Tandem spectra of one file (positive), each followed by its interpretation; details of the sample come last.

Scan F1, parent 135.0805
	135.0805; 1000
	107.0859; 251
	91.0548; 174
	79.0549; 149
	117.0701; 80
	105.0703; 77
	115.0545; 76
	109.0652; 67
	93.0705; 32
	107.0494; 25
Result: Fragments: 107.0859 C8H11+, 91.0548 C7H7+, 79.0549 C6H7+. The ion is C9H11O+. It comes off at 2.7 min.

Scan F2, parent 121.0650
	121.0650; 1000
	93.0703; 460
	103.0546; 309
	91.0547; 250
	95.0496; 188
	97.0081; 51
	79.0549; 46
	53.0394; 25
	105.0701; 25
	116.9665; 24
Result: Fragment formulas: 103.0546 C8H7+, 95.0496 C6H7O+, 93.0703 C7H9+, 91.0547 C7H7+, 79.0549 C6H7+, 53.0394 C4H5+. The ion is C8H9O+. Class: Benzene and substituted derivatives. It comes off at 3.0 min.

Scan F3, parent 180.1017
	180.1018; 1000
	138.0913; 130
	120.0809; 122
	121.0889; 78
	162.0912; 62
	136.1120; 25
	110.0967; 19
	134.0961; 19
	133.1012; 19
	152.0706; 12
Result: Assigned ions: 138.0913 C8H12NO+, 120.0809 C8H10N+. The ion is C10H14NO2+. It comes off at 3.4 min.

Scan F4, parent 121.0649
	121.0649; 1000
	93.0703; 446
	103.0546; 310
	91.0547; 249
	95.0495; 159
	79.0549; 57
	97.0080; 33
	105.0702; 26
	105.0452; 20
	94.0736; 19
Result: Assigned ions: 103.0546 C8H7+, 93.0703 C7H9+. The ion is C8H9O+. Class: Benzene and substituted derivatives. It comes off at 3.5 min.

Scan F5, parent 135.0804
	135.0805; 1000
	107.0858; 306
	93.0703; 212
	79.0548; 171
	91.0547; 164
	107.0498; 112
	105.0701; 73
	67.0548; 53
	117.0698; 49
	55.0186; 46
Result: Fragments: 107.0858 C8H11+, 93.0703 C7H9+. The ion is C9H11O+. It comes off at 3.7 min.

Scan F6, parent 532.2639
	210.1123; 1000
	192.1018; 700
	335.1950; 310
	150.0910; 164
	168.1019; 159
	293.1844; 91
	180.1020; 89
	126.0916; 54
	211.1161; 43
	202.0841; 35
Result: No confident match or formula. It comes off at 4.0 min.

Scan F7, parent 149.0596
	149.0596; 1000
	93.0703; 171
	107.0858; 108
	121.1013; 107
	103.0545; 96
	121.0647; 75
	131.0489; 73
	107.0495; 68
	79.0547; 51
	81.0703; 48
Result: Fragment formulas: 121.0647 C8H9O+, 103.0545 C8H7+, 93.0703 C7H9+. The ion is C9H9O2+. It comes off at 4.2 min.

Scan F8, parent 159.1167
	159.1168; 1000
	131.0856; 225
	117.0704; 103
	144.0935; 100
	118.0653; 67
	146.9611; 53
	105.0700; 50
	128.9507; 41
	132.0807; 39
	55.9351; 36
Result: Assigned ions: 131.0856 C10H11+, 117.0704 C9H9+. The ion is C12H15+. It comes off at 4.4 min.
Ranked candidates for C12H16O [M+H-H2O]+: 4,6-dimethyl-1,2,3,4-tetrahydronaphthalen-1-ol, Cc1ccc2c(c1)C(C)CCC2O, p=0.09; 1,6-dimethyl-3,4-dihydro-2H-naphthalen-1-ol, Cc1ccc2c(c1)CCCC2(C)O, p=0.09; 4,5-dimethyl-1,2,3,4-tetrahydronaphthalen-1-ol, Cc1cccc2c1C(C)CCC2O, p=0.05; 2,2,5-trimethyl-1,3-dihydroinden-1-ol, Cc1ccc2c(c1)CC(C)(C)C2O, p=0.03; other, p=0.74

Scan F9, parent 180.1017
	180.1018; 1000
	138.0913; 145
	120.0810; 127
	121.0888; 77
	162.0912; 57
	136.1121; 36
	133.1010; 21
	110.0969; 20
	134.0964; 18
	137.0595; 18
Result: Fragments: 162.0912 C10H12NO+, 138.0913 C8H12NO+, 136.1121 C9H14N+, 120.0810 C8H10N+. The ion is C10H14NO2+. It comes off at 4.4 min.

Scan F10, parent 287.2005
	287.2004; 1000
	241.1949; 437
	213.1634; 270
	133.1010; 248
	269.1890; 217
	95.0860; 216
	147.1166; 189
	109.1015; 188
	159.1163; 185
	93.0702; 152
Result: Peaks explained: 241.1949 C18H25+, 213.1634 C16H21+, 147.1166 C11H15+, 133.1010 C10H13+, 109.1015 C8H13+, 95.0860 C7H11+. The ion is C19H27O2+. It comes off at 4.7 min.

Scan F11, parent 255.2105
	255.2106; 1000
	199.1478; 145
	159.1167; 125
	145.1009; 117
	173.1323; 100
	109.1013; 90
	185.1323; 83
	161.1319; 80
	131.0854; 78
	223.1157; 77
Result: Main product ions: 199.1478 C15H19+, 159.1167 C12H15+. The ion is C19H27+. It comes off at 4.9 min.

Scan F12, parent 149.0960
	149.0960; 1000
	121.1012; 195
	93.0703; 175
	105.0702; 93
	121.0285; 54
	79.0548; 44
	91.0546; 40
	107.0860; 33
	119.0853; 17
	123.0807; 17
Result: The ion is C10H13O+. It comes off at 5.0 min.

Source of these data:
Organism or sample type: Rattus norvegicus
Mass spectrometer: Q Exactive
Preparation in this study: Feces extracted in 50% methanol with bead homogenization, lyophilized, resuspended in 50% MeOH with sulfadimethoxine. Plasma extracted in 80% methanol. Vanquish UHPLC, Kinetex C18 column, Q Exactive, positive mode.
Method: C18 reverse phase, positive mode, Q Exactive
Extract: methanol-water methanol-water (1:1)
Time: time point 2
Strain: Sprague Dawley
Latitude and longitude as deposited: 42.06 N, 87.67 W
Treatment: control diet
Material: feces
Data set: ONR Primary - Stool and Plasma
